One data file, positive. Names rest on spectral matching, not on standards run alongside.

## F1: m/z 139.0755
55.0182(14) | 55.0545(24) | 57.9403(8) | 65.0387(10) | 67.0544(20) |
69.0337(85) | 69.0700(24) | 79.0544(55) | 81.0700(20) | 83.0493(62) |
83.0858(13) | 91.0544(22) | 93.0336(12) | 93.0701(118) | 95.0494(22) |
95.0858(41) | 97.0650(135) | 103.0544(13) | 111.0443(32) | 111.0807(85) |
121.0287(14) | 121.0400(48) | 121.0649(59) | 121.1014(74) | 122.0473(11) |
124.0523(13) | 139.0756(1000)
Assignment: The ion is C8H11O2+. (p = 1.00). Elutes at 12.7 min.
Fragment ions: 55.0182 C3H3O+ (C5H8O lost); 55.0545 C4H7+ (C4H4O2 lost); 65.0387 C5H5+ (C3H6O2 lost); 67.0544 C5H7+ (C3H4O2 lost); 69.0337 C4H5O+ (C4H6O lost); 69.0700 C5H9+ (C3H2O2 lost); 79.0544 C6H7+ (C2H4O2 lost); 81.0700 C6H9+ (C2H2O2 lost); 83.0493 C5H7O+ (C3H4O lost); 83.0858 C6H11+ (C2O2 lost); 91.0544 C7H7+ (CH4O2 lost); 93.0336 C6H5O+ (C2H6O lost); 93.0701 C7H9+ (CH2O2 lost); 95.0494 C6H7O+ (C2H4O lost); 95.0858 C7H11+ (CO2 lost); 97.0650 C6H9O+ (C2H2O lost); 103.0544 C8H7+ (2 H2O lost); 111.0443 C6H7O2+ (C2H4 lost); 111.0807 C7H11O+ (CO lost); 121.0649 C8H9O+ (H2O lost); 139.0756 precursor

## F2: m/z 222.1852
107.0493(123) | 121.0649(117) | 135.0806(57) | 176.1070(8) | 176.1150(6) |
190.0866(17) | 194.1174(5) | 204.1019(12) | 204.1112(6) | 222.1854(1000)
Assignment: The ion is C14H24NO+. Class: Benzene and substituted derivatives. (p = 1.00). Elutes at 12.8 min.
Fragment ions: 107.0493 C7H7O+; 121.0649 C8H9O+; 135.0806 C9H11O+ (C5H13N lost); 222.1854 precursor

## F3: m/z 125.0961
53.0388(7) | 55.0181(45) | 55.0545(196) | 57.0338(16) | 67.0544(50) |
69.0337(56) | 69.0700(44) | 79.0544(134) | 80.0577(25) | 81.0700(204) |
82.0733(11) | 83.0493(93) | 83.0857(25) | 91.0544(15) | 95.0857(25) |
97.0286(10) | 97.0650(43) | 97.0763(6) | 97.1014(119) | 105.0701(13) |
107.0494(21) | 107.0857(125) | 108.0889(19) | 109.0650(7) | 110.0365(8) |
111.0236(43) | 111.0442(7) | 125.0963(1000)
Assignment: The ion is C8H13O+. (p = 1.00). Elutes at 12.9 min.
Fragment ions: 55.0181 C3H3O+ (C5H10 lost); 55.0545 C4H7+ (C4H6O lost); 57.0338 C3H5O+ (C5H8 lost); 67.0544 C5H7+ (C3H6O lost); 69.0337 C4H5O+ (C4H8 lost); 69.0700 C5H9+ (C3H4O lost); 79.0544 C6H7+ (C2H6O lost); 81.0700 C6H9+ (C2H4O lost); 83.0493 C5H7O+ (C3H6 lost); 83.0857 C6H11+ (C2H2O lost); 91.0544 C7H7+ (CH6O lost); 95.0857 C7H11+ (CH2O lost); 97.0650 C6H9O+ (C2H4 lost); 97.1014 C7H13+ (CO lost); 107.0857 C8H11+ (H2O lost); 125.0963 precursor

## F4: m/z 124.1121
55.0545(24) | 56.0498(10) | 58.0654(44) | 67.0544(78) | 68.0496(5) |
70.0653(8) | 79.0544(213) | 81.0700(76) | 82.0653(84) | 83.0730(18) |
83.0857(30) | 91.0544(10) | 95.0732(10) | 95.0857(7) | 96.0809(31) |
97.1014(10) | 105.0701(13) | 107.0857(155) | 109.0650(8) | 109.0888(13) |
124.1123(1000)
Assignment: The ion is C8H14N+. Possibly formed in the source. (p = 0.95). Elutes at 12.9 min.
Fragment ions: 55.0545 C4H7+ (C4H7N lost); 56.0498 C3H6N+ (C5H8 lost); 58.0654 C3H8N+ (C5H6 lost); 67.0544 C5H7+ (C3H7N lost); 79.0544 C6H7+ (C2H7N lost); 81.0700 C6H9+ (C2H5N lost); 82.0653 C5H8N+ (C3H6 lost); 83.0857 C6H11+ (C2H3N lost); 96.0809 C6H10N+ (C2H4 lost); 97.1014 C7H13+ (HCN lost); 107.0857 C8H11+ (NH3 lost); 124.1123 precursor

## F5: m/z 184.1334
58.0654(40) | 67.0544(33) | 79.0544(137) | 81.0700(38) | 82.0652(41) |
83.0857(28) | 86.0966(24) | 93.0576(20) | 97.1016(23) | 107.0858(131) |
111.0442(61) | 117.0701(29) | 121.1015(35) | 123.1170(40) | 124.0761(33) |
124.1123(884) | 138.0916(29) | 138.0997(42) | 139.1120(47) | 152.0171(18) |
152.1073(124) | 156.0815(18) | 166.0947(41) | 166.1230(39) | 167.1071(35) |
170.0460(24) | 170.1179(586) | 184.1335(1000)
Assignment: C10H18NO2+; most likely C10H17NO2 as [M+H]+. No structure assigned. (p = 0.83). Elutes at 12.9 min.
Fragment ions: 58.0654 C3H8N+; 79.0544 C6H7+; 81.0700 C6H9+; 82.0652 C5H8N+; 107.0858 C8H11+ (C2H7NO2 lost); 111.0442 C6H7O2+ (C4H11N lost); 123.1170 C9H15+ (CH3NO2 lost); 124.1123 C8H14N+ (C2H4O2 lost); 139.1120 C9H15O+ (CH3NO lost); 152.1073 C9H14NO+ (CH4O lost); 166.1230 C10H16NO+ (H2O lost); 170.1179 C9H16NO2+ (CH2 lost); 184.1335 precursor
Possible structures for C10H17NO2 [M+H]+ (probability): methyl 8-cyanooctanoate, COC(=O)CCCCCCCC#N (34%); other (66%)

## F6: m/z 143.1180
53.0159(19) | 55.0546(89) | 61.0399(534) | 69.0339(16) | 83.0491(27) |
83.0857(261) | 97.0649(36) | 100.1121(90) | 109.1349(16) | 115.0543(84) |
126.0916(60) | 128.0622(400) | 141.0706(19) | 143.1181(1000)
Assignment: C7H15N2O+; most likely C7H14N2O as [M+H]+. No structure assigned. (p = 0.94). Elutes at 13.1 min.
Fragment ions: 55.0546 C4H7+ (C3H8N2O lost); 83.0491 C5H7O+ (C2H8N2 lost); 83.0857 C6H11+ (CH4N2O lost); 97.0649 C6H9O+ (CH6N2 lost); 100.1121 C6H14N+ (HNCO lost); 126.0916 C7H12NO+ (NH3 lost); 143.1181 precursor

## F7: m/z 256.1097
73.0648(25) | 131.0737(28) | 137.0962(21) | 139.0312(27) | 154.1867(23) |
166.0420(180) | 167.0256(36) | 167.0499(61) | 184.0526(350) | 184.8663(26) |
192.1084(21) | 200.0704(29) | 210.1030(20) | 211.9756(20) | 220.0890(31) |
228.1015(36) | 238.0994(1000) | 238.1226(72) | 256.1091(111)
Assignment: Tentative: Radafaxine (C13H18ClNO2, [M+H]+), CC1NC(C)(C)COC1(O)c1cccc(Cl)c1, or a close isomer. Ambiguous: hydroxybupropion (CC(NC(C)(C)CO)C(=O)c1cccc(Cl)c1) fits too. (Organoheterocyclic compounds > Oxazinanes). Elutes at 13.2 min.
Fragment ions: 139.0312 C8H8Cl+; 166.0420 C9H9ClN+ (C4H10O2 lost); 167.0256 C9H8ClO+ (C4H11NO lost); 184.0526 C9H11ClNO+ (C4H8O lost); 220.0890 C13H15ClN+ (2 H2O lost); 238.0994 C13H17ClNO+ (H2O lost); 256.1091 precursor

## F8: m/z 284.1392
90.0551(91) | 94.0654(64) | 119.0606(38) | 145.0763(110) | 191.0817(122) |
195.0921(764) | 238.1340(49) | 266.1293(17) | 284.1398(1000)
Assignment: C16H18N3O2+; most likely C16H17N3O2 as [M+H]+. No structure assigned. Class: Carboxylic acids and derivatives. (p = 0.97). Elutes at 13.3 min.
Fragment ions: 90.0551 C3H8NO2+; 94.0654 C6H8N+; 119.0606 C7H7N2+; 145.0763 C9H9N2+; 191.0817 C10H11N2O2+ (C6H7N lost); 195.0921 C13H11N2+ (C3H7NO2 lost); 238.1340 C15H16N3+ (CH2O2 lost); 284.1398 precursor
Possible structures for C16H17N3O2 [M+H]+ (probability): CC(N=C(Nc1ccccc1)Nc1ccccc1)C(=O)O (in silico) (20%); other (80%)

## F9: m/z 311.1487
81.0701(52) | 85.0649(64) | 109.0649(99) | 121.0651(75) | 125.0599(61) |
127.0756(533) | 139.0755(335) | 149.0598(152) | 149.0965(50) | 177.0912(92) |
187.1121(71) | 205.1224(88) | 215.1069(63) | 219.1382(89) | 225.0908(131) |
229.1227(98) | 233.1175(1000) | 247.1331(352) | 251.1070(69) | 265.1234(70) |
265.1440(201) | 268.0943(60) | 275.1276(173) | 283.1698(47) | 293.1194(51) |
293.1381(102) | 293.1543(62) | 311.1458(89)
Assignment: C16H23O6+; most likely C16H22O6 as [M+H]+. No structure assigned. (p = 0.90). Elutes at 13.3 min.
Fragment ions: 81.0701 C6H9+; 85.0649 C5H9O+; 109.0649 C7H9O+; 121.0651 C8H9O+; 125.0599 C7H9O2+; 127.0756 C7H11O2+; 139.0755 C8H11O2+; 149.0598 C9H9O2+; 149.0965 C10H13O+; 177.0912 C11H13O2+; 187.1121 C13H15O+; 205.1224 C13H17O2+; 215.1069 C14H15O2+ (C2H8O4 lost); 219.1382 C14H19O2+ (C2H4O4 lost); 225.0908 C15H13O2+ (CH10O4 lost); 229.1227 C15H17O2+ (CH6O4 lost); 233.1175 C14H17O3+ (C2H6O3 lost); 247.1331 C15H19O3+ (CH2O2 + H2O lost); 265.1440 C15H21O4+ (CH2O2 lost); 275.1276 C16H19O4+ (2 H2O lost); 293.1381 C16H21O5+ (H2O lost); 311.1458 precursor

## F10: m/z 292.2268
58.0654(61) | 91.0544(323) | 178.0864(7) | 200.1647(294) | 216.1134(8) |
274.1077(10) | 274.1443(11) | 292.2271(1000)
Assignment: C18H30NO2+; most likely C18H30NO2 as [M]+. No structure assigned. Class: Benzene and substituted derivatives. (p = 0.92). Elutes at 13.3 min.
Fragment ions: 58.0654 C3H8N+; 91.0544 C7H7+; 200.1647 C11H22NO2+ (C7H8 lost); 292.2271 precursor
Possible structures for C18H30NO2 [M]+ (probability): C[N+](C)(CCCCCCCCC(=O)O)Cc1ccccc1 (in silico) (13%); other (87%)

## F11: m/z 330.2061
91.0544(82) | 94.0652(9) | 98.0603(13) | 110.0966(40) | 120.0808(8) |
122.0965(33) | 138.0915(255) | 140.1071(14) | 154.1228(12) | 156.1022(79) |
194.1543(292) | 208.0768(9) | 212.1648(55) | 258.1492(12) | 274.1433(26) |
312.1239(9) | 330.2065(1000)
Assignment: C20H28NO3+; most likely C20H28NO3 as [M]+. No structure assigned. (p = 0.72). Elutes at 13.4 min.
Fragment ions: 91.0544 C7H7+; 98.0603 C5H8NO+; 110.0966 C7H12N+; 122.0965 C8H12N+; 138.0915 C8H12NO+; 140.1071 C8H14NO+; 154.1228 C9H16NO+; 156.1022 C8H14NO2+; 194.1543 C12H20NO+; 212.1648 C12H22NO2+; 258.1492 C16H20NO2+ (C4H8O lost); 274.1433 C16H20NO3+ (C4H8 lost); 330.2065 precursor
Possible structures for C20H28NO3 [M]+ (probability): CCCC[N+]1(C)C2CC(OC(=O)Cc3ccccc3)CC1C1OC12 (10%); CC(C)C[N+]1(C)C2CC(OC(=O)Cc3ccccc3)CC1C1OC12 (in silico) (6%); other (84%)

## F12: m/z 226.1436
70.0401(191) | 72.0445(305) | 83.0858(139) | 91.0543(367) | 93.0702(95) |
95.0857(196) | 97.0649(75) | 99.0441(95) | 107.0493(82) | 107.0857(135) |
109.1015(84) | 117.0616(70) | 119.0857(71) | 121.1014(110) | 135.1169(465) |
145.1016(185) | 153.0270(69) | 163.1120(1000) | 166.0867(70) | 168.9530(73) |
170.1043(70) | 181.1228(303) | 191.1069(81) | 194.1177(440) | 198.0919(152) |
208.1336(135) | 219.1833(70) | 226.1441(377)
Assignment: The ion is C12H20NO3+. (p = 1.00). Elutes at 13.5 min.
Fragment ions: 83.0858 C6H11+; 91.0543 C7H7+; 93.0702 C7H9+; 95.0857 C7H11+; 97.0649 C6H9O+; 99.0441 C5H7O2+; 107.0493 C7H7O+; 107.0857 C8H11+; 109.1015 C8H13+; 119.0857 C9H11+; 121.1014 C9H13+; 135.1169 C10H15+ (C2H5NO3 lost); 145.1016 C11H13+ (CH7NO3 lost); 163.1120 C11H15O+ (CH5NO2 lost); 166.0867 C9H12NO2+ (C3H8O lost); 181.1228 C11H17O2+ (CH3NO lost); 191.1069 C12H15O2+ (H2O + NH3 lost); 194.1177 C11H16NO2+ (CH4O lost); 208.1336 C12H18NO2+ (H2O lost); 226.1441 precursor

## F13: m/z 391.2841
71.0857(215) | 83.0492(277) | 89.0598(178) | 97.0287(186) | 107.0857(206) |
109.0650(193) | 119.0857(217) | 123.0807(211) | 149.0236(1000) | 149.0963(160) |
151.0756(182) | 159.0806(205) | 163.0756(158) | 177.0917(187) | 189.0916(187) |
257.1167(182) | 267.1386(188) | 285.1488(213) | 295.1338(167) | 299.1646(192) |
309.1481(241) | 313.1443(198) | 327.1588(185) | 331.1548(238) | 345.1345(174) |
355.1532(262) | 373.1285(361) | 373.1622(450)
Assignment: The ion is C24H39O4+. Class: Benzene and substituted derivatives. (p = 0.98). Elutes at 13.5 min.
Fragment ions: 71.0857 C5H11+; 83.0492 C5H7O+; 97.0287 C5H5O2+; 107.0857 C8H11+; 109.0650 C7H9O+; 119.0857 C9H11+; 123.0807 C8H11O+; 149.0236 C8H5O3+; 149.0963 C10H13O+; 151.0756 C9H11O2+; 159.0806 C11H11O+; 163.0756 C10H11O2+; 177.0917 C11H13O2+; 189.0916 C12H13O2+
Possible structures for C24H38O4 [M+H]+ (probability): Di-n-2-propylpentylphthalate, CCCC(CCC)COC(=O)c1ccccc1C(=O)OCC(CCC)CCC (5%); Diisooctyl phthalate, CC(C)CCCCCOC(=O)c1ccccc1C(=O)OCCCCCC(C)C (3%); Dioctyl Phthalate, CCCCCCCCOC(=O)c1ccccc1C(=O)OCCCCCCCC (3%); other (89%)

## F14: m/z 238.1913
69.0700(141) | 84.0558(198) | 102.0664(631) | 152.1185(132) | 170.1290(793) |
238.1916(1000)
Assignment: C13H24N3O+; most likely C13H23N3O as [M+H]+. No structure assigned. (p = 0.95). Elutes at 13.7 min.
Fragment ions: 69.0700 C5H9+; 84.0558 C3H6N3+; 102.0664 C3H8N3O+; 152.1185 C8H14N3+ (C5H10O lost); 170.1290 C8H16N3O+ (C5H8 lost); 238.1916 precursor

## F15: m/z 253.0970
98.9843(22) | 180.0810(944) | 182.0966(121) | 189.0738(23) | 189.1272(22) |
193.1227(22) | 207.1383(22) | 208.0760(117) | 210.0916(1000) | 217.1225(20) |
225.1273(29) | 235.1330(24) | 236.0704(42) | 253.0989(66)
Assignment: C15H13N2O2+; most likely C15H12N2O2 as [M+H]+. No structure assigned. (p = 0.93). Elutes at 14.0 min.
Fragment ions: 180.0810 C13H10N+ (C2H3NO2 lost); 182.0966 C13H12N+ (C2HNO2 lost); 208.0760 C14H10NO+ (CH3NO lost); 210.0916 C14H12NO+ (HNCO lost); 236.0704 C15H10NO2+ (NH3 lost); 253.0989 precursor
Possible structures for C15H12N2O2 [M+H]+ (probability): Oxcarbazepine, NC(=O)N1c2ccccc2CC(=O)c2ccccc21 (21%); Carbamazepine-10,11-epoxide, NC(=O)N1c2ccccc2C2OC2c2ccccc21 (7%); NC(=O)N1C2=CC3OC3C=C2C=Cc2ccccc21 (5%); other (67%)

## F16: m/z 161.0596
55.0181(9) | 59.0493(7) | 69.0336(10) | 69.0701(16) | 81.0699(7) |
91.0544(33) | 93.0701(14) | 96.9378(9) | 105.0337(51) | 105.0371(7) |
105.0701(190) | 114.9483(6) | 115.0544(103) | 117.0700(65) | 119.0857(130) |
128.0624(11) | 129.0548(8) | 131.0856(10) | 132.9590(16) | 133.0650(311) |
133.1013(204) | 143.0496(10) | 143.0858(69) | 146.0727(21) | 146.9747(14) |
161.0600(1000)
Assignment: The ion is C10H9O2+. (p = 1.00). Elutes at 14.0 min.
Fragment ions: 91.0544 C7H7+ (C3H2O2 lost); 105.0337 C7H5O+ (C3H4O lost); 105.0701 C8H9+ (C2O2 lost); 115.0544 C9H7+ (CH2O2 lost); 117.0700 C9H9+ (CO2 lost); 133.0650 C9H9O+ (CO lost); 161.0600 precursor

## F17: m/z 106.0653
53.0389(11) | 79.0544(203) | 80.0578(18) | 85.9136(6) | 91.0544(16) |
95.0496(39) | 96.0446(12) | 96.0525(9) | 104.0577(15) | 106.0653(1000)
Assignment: The ion is C7H8N+. (p = 0.99). Elutes at 14.0 min.
Fragment ions: 53.0389 C4H5+ (C3H3N lost); 79.0544 C6H7+ (HCN lost); 106.0653 precursor

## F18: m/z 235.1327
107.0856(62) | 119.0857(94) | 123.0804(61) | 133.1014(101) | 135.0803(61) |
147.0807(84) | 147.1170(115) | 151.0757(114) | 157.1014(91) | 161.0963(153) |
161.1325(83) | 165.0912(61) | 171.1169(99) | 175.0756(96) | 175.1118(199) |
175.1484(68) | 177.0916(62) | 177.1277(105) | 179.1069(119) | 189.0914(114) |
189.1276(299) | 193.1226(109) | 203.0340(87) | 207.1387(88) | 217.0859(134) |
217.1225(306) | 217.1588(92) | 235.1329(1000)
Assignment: The ion is C14H19O3+. (p = 1.00). Elutes at 14.1 min.
Fragment ions: 107.0856 C8H11+; 119.0857 C9H11+; 123.0804 C8H11O+; 133.1014 C10H13+; 135.0803 C9H11O+; 147.0807 C10H11O+ (C4H8O2 lost); 147.1170 C11H15+ (C3H4O3 lost); 151.0757 C9H11O2+ (C5H8O lost); 157.1014 C12H13+ (C2H6O3 lost); 161.0963 C11H13O+ (C3H6O2 lost); 161.1325 C12H17+ (C2H2O3 lost); 165.0912 C10H13O2+ (C4H6O lost); 171.1169 C13H15+ (CH2O2 + H2O lost); 175.0756 C11H11O2+ (C3H8O lost); 175.1118 C12H15O+ (C2H4O2 lost); 177.0916 C11H13O2+ (C3H6O lost); 177.1277 C12H17O+ (C2H2O2 lost); 179.1069 C11H15O2+ (C3H4O lost); 189.0914 C12H13O2+ (C2H6O lost); 189.1276 C13H17O+ (CH2O2 lost); 193.1226 C12H17O2+ (C2H2O lost); 207.1387 C13H19O2+ (CO lost); 217.1225 C14H17O2+ (H2O lost); 235.1329 precursor

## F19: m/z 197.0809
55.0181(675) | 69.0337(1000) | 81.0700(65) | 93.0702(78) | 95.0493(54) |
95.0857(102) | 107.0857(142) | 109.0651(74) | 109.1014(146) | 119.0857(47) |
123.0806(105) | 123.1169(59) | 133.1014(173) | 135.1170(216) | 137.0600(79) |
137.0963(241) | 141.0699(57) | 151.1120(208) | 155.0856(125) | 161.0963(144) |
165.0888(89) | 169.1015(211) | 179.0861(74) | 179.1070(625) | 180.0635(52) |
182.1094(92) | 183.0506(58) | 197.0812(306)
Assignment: The ion is C10H13O4+. (p = 1.00). Elutes at 14.3 min.
Fragment ions: 55.0181 C3H3O+; 69.0337 C4H5O+; 81.0700 C6H9+; 93.0702 C7H9+; 95.0493 C6H7O+; 95.0857 C7H11+; 107.0857 C8H11+ (C2H2O4 lost); 109.0651 C7H9O+ (C3H4O3 lost); 109.1014 C8H13+ (C2O4 lost); 119.0857 C9H11+ (CH2O4 lost); 123.0806 C8H11O+ (C2H2O3 lost); 137.0600 C8H9O2+ (C2H4O2 lost); 197.0812 precursor
Possible structures for C10H12O4 [M+H]+ (probability): Cantharidin, CC12C(=O)OC(=O)C1(C)C1CCC2O1 (23%); 2-[(E)-but-2-enoyl]oxyethenyl (E)-but-2-enoate, CC=CC(=O)OC=COC(=O)C=CC (5%); other (72%)

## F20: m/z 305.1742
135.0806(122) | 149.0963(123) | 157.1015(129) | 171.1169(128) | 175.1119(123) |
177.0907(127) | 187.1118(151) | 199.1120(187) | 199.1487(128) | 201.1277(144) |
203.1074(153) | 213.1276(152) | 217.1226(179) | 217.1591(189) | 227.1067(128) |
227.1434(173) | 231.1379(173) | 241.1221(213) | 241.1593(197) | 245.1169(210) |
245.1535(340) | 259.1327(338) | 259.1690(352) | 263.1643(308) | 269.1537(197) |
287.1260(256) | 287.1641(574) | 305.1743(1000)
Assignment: The ion is C18H25O4+. (p = 1.00). Elutes at 14.4 min.
Fragment ions: 135.0806 C9H11O+; 149.0963 C10H13O+; 157.1015 C12H13+; 171.1169 C13H15+; 175.1119 C12H15O+; 177.0907 C11H13O2+; 187.1118 C13H15O+; 199.1120 C14H15O+; 199.1487 C15H19+; 201.1277 C14H17O+; 203.1074 C13H15O2+; 213.1276 C15H17O+ (C3H8O3 lost); 217.1226 C14H17O2+ (C4H8O2 lost); 217.1591 C15H21O+ (C3H4O3 lost); 227.1067 C15H15O2+ (C3H10O2 lost); 227.1434 C16H19O+ (C2H6O3 lost); 231.1379 C15H19O2+ (C3H6O2 lost); 241.1221 C16H17O2+ (C2H8O2 lost); 241.1593 C17H21O+ (CH2O2 + H2O lost); 245.1169 C15H17O3+ (C3H8O lost); 245.1535 C16H21O2+ (C2H4O2 lost); 259.1327 C16H19O3+ (C2H6O lost); 259.1690 C17H23O2+ (CH2O2 lost); 263.1643 C16H23O3+ (C2H2O lost); 269.1537 C18H21O2+ (2 H2O lost); 287.1641 C18H23O3+ (H2O lost); 305.1743 precursor

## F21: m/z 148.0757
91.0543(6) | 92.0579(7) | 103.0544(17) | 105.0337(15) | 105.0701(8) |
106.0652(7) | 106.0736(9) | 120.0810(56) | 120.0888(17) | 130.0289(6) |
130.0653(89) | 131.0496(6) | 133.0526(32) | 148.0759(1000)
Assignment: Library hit: 3-methyl-2-oxindole; C9H9NO; [M+H]+; CC1C(O)=Nc2ccccc21. The spectrum does not separate it from Cc1c(O)[nH]c2ccccc12. Class: Organoheterocyclic compounds / Indoles and derivatives. Elutes at 14.4 min.
Fragment ions: 103.0544 C8H7+ (CH3NO lost); 105.0337 C7H5O+ (C2H5N lost); 120.0810 C8H10N+ (CO lost); 130.0653 C9H8N+ (H2O lost); 131.0496 C9H7O+ (NH3 lost); 133.0526 C8H7NO+•; 148.0759 precursor

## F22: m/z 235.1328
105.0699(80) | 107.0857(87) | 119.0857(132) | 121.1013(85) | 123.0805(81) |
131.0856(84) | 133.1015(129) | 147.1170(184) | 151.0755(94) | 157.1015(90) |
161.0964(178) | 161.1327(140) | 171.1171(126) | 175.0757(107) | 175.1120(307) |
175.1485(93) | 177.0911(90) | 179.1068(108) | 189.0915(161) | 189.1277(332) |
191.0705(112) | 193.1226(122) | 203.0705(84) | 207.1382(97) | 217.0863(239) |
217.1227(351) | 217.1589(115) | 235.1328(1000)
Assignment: The ion is C14H19O3+. (p = 1.00). Elutes at 14.5 min.
Fragment ions: 105.0699 C8H9+; 107.0857 C8H11+; 119.0857 C9H11+; 121.1013 C9H13+; 123.0805 C8H11O+; 131.0856 C10H11+; 133.1015 C10H13+; 147.1170 C11H15+ (C3H4O3 lost); 151.0755 C9H11O2+ (C5H8O lost); 157.1015 C12H13+ (C2H6O3 lost); 161.0964 C11H13O+ (C3H6O2 lost); 161.1327 C12H17+ (C2H2O3 lost); 171.1171 C13H15+ (CH2O2 + H2O lost); 175.0757 C11H11O2+ (C3H8O lost); 175.1120 C12H15O+ (C2H4O2 lost); 177.0911 C11H13O2+ (C3H6O lost); 179.1068 C11H15O2+ (C3H4O lost); 189.0915 C12H13O2+ (C2H6O lost); 189.1277 C13H17O+ (CH2O2 lost); 191.0705 C11H11O3+ (C3H8 lost); 193.1226 C12H17O2+ (C2H2O lost); 207.1382 C13H19O2+ (CO lost); 217.1227 C14H17O2+ (H2O lost); 235.1328 precursor

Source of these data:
Instrument: Q Exactive HF
Sample: setting: river, Luxembourg monitoring; material: river surface water; extract: solid-phase extraction (HLB disk), acetonitrile/water 10:90; method: LC-HRMS Q Exactive HF, positive mode
Study: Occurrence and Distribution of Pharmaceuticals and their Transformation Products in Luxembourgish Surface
